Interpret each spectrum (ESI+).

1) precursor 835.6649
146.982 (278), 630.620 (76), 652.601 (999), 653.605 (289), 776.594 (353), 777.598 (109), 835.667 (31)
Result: Likely formula C47H93N2O6P ([M+Na]+, ion C47H93N2NaO6P+). Likely class: Sphingolipids. Estimated probability 0.95. Observed at 1379 s.

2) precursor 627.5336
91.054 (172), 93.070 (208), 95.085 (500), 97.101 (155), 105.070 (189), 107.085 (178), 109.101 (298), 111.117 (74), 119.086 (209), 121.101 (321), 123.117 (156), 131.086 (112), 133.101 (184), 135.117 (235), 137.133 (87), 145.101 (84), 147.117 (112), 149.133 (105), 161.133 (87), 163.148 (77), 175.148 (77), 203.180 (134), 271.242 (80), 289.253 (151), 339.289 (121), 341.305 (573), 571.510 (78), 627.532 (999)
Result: Likely formula C41H72O5 ([M+H-H2O]+, ion C41H71O4+). Estimated probability 0.92. Observed at 1383 s.

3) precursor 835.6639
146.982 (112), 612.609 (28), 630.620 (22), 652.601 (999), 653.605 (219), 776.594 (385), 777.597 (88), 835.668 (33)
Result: Lipid SM 42:2;O2 (C47H93N2O6P, [M+Na]+); chains and positions are not fixed. Estimated probability 0.93. Observed at 1400 s.

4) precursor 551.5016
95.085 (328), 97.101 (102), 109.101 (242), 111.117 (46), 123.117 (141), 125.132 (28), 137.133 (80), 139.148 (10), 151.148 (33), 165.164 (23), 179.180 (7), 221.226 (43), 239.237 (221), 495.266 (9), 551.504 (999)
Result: Ion formula C35H67O4+; adduct and structure open. Estimated probability 1.00. Observed at 1401 s.

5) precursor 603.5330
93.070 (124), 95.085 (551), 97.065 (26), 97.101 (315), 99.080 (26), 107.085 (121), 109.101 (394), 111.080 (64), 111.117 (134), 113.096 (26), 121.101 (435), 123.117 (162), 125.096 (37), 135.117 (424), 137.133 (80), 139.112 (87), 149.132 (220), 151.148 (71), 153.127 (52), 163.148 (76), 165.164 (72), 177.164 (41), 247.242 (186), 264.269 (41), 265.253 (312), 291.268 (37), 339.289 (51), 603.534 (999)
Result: Likely formula C39H72O5 ([M+H-H2O]+, ion C39H71O4+). Estimated probability 0.96. Observed at 1416 s.

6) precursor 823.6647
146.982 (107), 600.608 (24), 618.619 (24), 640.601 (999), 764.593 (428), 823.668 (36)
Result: Likely formula C46H93N2O6P ([M+Na]+, ion C46H93N2NaO6P+). Estimated probability 0.92. Observed at 1437 s.

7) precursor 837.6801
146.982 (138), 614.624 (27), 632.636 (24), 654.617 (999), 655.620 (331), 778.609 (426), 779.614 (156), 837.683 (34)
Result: Likely formula C47H95N2O6P ([M+Na]+, ion C47H95N2NaO6P+). Likely class: Sphingolipids. Estimated probability 0.99. Observed at 1462 s.

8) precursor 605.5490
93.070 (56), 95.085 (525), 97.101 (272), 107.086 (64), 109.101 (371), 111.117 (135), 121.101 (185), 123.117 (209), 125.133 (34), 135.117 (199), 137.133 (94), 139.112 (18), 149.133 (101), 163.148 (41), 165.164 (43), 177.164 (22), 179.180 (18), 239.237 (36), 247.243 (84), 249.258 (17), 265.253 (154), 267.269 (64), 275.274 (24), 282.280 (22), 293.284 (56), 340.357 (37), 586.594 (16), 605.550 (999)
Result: Likely formula C39H74O5 ([M+H-H2O]+, ion C39H73O4+). Estimated probability 0.94. Observed at 1462 s.

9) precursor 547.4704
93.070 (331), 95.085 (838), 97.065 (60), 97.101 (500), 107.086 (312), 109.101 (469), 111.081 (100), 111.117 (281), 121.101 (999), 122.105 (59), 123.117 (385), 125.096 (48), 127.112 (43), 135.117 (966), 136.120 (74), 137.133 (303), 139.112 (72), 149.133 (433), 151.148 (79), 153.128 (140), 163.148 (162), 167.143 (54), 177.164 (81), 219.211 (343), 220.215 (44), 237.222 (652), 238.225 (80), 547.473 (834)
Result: Ion formula C35H63O4+; adduct and structure open. Likely class: Glycerolipids. Estimated probability 0.97. Observed at 1467 s.

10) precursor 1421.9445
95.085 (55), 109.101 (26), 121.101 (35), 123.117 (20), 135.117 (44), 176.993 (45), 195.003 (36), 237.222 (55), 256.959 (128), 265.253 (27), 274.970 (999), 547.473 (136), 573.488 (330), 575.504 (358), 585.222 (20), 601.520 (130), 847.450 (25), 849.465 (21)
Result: Not annotated. Observed at 1481 s.

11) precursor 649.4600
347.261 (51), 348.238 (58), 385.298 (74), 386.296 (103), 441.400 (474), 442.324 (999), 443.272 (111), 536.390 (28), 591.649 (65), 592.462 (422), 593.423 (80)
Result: Unknown. Observed at 1488 s.

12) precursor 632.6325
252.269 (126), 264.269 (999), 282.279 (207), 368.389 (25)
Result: [M+H-H2O]+ of Cer 18:1;O2/24:0, C42H83NO3 (rule-based lipid annotation). Double-bond positions are not determined. Observed at 1527 s.

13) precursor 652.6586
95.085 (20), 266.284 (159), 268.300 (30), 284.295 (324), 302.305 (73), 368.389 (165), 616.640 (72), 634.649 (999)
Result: C42H85NO3, seen as [M+H]+: Cer 42:0;O2. Sum composition; the individual chains are not resolved. Observed at 1545 s.

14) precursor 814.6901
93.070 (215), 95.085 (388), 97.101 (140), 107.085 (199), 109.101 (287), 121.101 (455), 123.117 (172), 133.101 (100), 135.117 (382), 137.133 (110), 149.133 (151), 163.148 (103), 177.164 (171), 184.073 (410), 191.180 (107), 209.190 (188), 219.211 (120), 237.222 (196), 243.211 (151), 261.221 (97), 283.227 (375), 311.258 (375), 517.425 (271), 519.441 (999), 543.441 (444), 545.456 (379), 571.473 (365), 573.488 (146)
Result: triacylglycerol; TG 48:5; C51H88O6; [M+NH4]+. Only the total of carbons and double bonds is known. Observed at 1554 s.

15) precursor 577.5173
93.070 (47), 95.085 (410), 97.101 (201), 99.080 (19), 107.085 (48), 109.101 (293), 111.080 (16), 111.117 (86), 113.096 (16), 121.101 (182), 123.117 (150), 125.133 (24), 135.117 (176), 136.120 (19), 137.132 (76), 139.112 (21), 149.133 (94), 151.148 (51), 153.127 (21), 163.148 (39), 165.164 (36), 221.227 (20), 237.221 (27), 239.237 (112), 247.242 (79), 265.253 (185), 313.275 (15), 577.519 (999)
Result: Ion formula C37H69O4+; adduct and structure open. Likely class: Glycerolipids. Estimated probability 1.00. Observed at 1561 s.

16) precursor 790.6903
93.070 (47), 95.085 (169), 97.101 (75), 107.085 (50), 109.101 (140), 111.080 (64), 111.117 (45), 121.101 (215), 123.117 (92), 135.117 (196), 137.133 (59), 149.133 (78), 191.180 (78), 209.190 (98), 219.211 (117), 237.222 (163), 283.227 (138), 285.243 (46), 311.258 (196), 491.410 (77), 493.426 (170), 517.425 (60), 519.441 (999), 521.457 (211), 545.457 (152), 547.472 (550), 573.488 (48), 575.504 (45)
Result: Lipid: TG 46:3 (C49H88O6, [M+NH4]+). Sum composition; the individual chains are not resolved. Observed at 1578 s.

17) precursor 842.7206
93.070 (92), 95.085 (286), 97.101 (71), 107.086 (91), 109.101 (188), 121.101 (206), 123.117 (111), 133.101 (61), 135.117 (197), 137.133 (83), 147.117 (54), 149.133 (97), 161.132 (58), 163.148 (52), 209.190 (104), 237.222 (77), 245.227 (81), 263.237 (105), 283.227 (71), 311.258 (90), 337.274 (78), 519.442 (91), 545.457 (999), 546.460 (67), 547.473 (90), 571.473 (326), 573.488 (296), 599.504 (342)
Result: Level 3: TG 50:5 | C53H92O6 | [M+NH4]+. Observed at 1581 s.

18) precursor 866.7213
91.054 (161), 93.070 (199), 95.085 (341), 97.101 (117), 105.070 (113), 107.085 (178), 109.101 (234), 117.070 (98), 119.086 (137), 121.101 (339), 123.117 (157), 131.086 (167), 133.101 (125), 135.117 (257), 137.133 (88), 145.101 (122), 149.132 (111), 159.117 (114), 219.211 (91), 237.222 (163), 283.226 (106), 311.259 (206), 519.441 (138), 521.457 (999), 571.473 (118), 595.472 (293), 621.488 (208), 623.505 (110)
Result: [M+NH4]+ of TG 52:7, C55H92O6 (rule-based lipid annotation). Observed at 1583 s.

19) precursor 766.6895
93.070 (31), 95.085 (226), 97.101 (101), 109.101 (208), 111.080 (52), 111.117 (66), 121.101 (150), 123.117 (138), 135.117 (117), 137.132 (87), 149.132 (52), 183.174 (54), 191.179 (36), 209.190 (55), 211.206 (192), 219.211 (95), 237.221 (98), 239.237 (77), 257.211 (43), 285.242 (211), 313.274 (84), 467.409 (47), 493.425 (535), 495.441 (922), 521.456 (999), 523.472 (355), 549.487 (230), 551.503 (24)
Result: Level 3: TG 44:1 | C47H88O6 | [M+NH4]+. Sum composition; the individual chains are not resolved. Observed at 1608 s.

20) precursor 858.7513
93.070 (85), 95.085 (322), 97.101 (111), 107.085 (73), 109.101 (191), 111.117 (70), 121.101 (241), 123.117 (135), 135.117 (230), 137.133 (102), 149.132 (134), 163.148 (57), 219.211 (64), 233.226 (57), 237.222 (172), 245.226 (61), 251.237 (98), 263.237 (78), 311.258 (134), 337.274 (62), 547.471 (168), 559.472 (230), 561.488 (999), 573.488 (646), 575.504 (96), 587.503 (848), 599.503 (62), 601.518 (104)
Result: triacylglycerol; TG 51:4; C54H96O6; [M+NH4]+. Observed at 1624 s.

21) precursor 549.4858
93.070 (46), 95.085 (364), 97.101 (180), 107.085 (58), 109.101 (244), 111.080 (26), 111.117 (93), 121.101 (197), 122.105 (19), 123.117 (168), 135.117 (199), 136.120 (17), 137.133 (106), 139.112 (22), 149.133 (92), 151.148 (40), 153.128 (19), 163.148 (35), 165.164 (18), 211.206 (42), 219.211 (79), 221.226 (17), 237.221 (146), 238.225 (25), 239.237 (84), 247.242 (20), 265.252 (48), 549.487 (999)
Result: Ion formula C35H65O4+; adduct and structure open. Estimated probability 0.99. Observed at 1634 s.

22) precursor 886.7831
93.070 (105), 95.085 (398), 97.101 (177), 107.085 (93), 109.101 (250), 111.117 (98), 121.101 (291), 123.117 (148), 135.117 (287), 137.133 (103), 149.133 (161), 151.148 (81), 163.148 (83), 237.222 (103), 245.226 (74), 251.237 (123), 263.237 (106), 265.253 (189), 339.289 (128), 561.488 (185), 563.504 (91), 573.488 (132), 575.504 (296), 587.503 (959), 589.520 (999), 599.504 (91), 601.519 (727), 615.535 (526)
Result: [M+NH4]+ of TG 53:4, C56H100O6 (rule-based lipid annotation). Observed at 1654 s.

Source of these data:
Organism: Homo sapiens
MS platform: LTQ Orbitrap Velos
Treatment: mock infection (no virus)
Method: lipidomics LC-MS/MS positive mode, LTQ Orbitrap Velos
Extract: chloroform/methanol lipid phase (MPLEx)
Material: hepatocarcinoma cell line cells
Time: 72 h
Dataset: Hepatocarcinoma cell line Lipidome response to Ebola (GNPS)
